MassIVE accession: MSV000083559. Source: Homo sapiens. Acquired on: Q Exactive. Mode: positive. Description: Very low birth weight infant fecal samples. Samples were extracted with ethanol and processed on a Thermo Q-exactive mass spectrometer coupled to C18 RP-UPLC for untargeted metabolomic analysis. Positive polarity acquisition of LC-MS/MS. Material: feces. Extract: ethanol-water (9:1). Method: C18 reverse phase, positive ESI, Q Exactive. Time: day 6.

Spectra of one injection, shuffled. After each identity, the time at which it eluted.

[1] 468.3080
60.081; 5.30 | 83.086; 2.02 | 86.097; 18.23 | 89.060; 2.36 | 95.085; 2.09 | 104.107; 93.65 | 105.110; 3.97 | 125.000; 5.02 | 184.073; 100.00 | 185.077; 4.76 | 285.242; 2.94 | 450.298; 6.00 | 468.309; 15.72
LPC 14:0, C22H46NO7P, [M+H]+; lysophosphatidylcholine by its class-specific fragments. Branching and the place of the chain on the backbone are not determined. RT 223 s.
Peaks:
  468.309 C22H47NO7P+ precursor
  450.298 C22H45NO6P+ loss of H2O
  184.073 C5H15NO4P+
  125.000 C2H6O4P+
  104.107 C5H14NO+
  86.097 C5H12N+
  60.081 C3H10N+

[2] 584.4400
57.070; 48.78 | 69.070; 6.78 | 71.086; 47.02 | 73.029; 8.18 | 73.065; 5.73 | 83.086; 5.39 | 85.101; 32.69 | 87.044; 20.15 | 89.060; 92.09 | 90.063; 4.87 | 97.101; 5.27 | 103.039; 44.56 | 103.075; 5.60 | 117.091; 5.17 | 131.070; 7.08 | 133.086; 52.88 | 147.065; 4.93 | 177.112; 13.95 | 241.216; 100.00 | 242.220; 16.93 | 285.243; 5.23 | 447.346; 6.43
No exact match. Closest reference: Polidocanol, CCCCCCCCCCCCOCCOCCOCCOCCOCCOCCOCCOCCOCCO ([M+NH4]+ 600.4681), shifted by -16.0313 (-CH4). So [M+NH4]+ of C29H58O10. The link is tentative. RT 272 s.
Peaks:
  285.243 C17H33O3+
  241.216 C15H29O2+
  177.112 C8H17O4+
  131.070 C6H11O3+
  117.091 C6H13O2+
  97.101 C7H13+
  89.060 C4H9O2+
  87.044 C4H7O2+
  85.101 C6H13+
  83.086 C6H11+
  73.065 C4H9O+
  73.029 C3H5O2+
  71.086 C5H11+
  69.070 C5H9+
  57.070 C4H9+

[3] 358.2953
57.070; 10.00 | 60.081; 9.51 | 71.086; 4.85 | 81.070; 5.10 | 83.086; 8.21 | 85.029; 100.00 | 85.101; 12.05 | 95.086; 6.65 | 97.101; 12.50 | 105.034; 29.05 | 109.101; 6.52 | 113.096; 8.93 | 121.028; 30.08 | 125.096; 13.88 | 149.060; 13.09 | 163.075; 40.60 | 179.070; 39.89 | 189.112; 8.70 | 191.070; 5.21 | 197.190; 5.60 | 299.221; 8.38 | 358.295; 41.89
Lipid: CAR 13:0 (C20H39NO4, [M+H]+). Branching and the place of the chain on the backbone are not determined. RT 222 s.
Peaks:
  358.295 C20H40NO4+ precursor
  299.221 C17H31O4+ loss of C3H9N
  197.190 C13H25O+
  189.112 C9H17O4+
  163.075 C10H11O2+
  149.060 C9H9O2+
  125.096 C8H13O+
  121.028 C7H5O2+
  113.096 C7H13O+
  109.101 C8H13+
  105.034 C7H5O+
  97.101 C7H13+
  95.086 C7H11+
  85.101 C6H13+
  85.029 C4H5O2+
  83.086 C6H11+
  81.070 C6H9+
  71.086 C5H11+
  60.081 C3H10N+
  57.070 C4H9+

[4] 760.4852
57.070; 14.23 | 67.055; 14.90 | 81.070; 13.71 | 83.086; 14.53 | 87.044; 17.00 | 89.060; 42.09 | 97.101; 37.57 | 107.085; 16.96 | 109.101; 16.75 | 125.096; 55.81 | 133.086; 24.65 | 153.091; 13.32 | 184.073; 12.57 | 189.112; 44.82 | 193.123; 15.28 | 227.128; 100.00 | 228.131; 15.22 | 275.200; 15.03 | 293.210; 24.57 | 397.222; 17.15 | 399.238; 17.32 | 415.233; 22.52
Ion C39H70NO13+, likely [M+NH4]+ of C39H66O13; structure open. RT 244 s.
Peaks:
  415.233 C21H35O8+
  399.238 C21H35O7+
  397.222 C21H33O7+
  293.210 C18H29O3+
  275.200 C18H27O2+
  227.128 C12H19O4+
  193.123 C12H17O2+
  189.112 C9H17O4+
  184.073 C9H12O4+•
  153.091 C9H13O2+
  125.096 C8H13O+
  109.101 C8H13+
  107.085 C8H11+
  97.101 C7H13+
  89.060 C4H9O2+
  87.044 C4H7O2+
  83.086 C6H11+
  81.070 C6H9+
  67.055 C5H7+
  57.070 C4H9+

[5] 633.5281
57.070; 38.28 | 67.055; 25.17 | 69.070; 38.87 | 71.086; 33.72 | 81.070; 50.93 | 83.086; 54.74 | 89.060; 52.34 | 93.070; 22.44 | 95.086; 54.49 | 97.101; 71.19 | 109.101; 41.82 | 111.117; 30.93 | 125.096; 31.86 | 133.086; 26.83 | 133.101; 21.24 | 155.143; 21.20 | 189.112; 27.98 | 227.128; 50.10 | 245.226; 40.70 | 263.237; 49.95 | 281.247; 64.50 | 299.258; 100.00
The ion is C36H73O8+. Class: Fatty Acyls. RT 238 s.
Peaks:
  299.258 C18H35O3+
  281.247 C18H33O2+
  263.237 C18H31O+
  245.226 C18H29+
  227.128 C12H19O4+
  189.112 C9H17O4+
  155.143 C10H19O+
  125.096 C8H13O+
  111.117 C8H15+
  109.101 C8H13+
  97.101 C7H13+
  95.086 C7H11+
  93.070 C7H9+
  83.086 C6H11+
  81.070 C6H9+
  71.086 C5H11+
  69.070 C5H9+
  67.055 C5H7+
  57.070 C4H9+
